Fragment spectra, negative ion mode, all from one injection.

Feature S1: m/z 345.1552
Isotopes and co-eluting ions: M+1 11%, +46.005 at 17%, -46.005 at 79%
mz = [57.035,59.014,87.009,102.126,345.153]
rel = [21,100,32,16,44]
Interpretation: Composition C16H25O8-; not identified further. Retention time: 18.8 min. Energy setting: 30.
Annotated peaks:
  345.153 = precursor
  87.009 = C3H3O3-
  59.014 = C2H3O2-
  57.035 = C3H5O-

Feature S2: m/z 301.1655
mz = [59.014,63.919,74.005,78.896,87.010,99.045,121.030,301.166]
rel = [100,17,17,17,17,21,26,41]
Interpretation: Composition C15H25O6-; not identified further. Retention time: 18.8 min. Energy setting: 30.
Annotated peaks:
  301.166 = precursor
  121.030 = C7H5O2-
  99.045 = C5H7O2-
  59.014 = C2H3O2-

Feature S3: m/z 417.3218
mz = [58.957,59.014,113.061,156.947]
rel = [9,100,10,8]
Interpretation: Composition C23H45O6-; not identified further. Retention time: 18.8 min. Energy setting: 30.
Annotated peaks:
  113.061 = C6H9O2-
  59.014 = C2H3O2-

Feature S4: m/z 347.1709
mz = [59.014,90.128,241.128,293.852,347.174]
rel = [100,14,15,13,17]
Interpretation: Composition C16H27O8-; not identified further. Retention time: 18.8 min. Energy setting: 30.
Annotated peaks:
  347.174 = precursor
  59.014 = C2H3O2-

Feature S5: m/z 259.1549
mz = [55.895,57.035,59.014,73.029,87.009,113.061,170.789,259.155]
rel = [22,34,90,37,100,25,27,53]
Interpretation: Composition C13H23O5-; not identified further. Retention time: 18.8 min. Energy setting: 30.
Annotated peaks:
  259.155 = precursor
  113.061 = C6H9O2-
  87.009 = C3H3O3-
  73.029 = C3H5O2-
  59.014 = C2H3O2-
  57.035 = C3H5O-

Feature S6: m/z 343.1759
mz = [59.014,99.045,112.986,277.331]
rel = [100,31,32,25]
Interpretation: Composition C17H27O7-; not identified further. Retention time: 18.8 min. Energy setting: 30.
Annotated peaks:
  99.045 = C5H7O2-
  59.014 = C2H3O2-

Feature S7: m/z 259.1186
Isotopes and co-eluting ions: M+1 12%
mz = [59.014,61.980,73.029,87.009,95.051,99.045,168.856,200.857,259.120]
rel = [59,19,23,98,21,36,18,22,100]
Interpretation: Composition C12H19O6-; not identified further. Retention time: 18.8 min. Energy setting: 30.
Annotated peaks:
  259.120 = precursor
  99.045 = C5H7O2-
  95.051 = C6H7O-
  87.009 = C3H3O3-
  73.029 = C3H5O2-
  59.014 = C2H3O2-

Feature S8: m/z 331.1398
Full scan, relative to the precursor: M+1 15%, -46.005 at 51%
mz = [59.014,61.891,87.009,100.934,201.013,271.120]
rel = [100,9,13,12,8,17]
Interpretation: Composition C15H23O8-; not identified further. Retention time: 18.8 min. Energy setting: 30.
Annotated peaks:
  87.009 = C3H3O3-
  59.014 = C2H3O2-

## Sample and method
Sample origin: Caenorhabditis elegans
Instrument: Thermo Orbitrap ID-X Tribrid
Sample: time: day 1 adult; medium: NGM plates with OP50, 51 mM NaCl; genotype: wild type; material: whole worms (day 1 adults); method: negative mode lipidomics, C18; chromatography: Reversed phase; Thermo Accucore Vanquish C18+ UHPLC (100 x 2.1mm, 1.5um)
Study: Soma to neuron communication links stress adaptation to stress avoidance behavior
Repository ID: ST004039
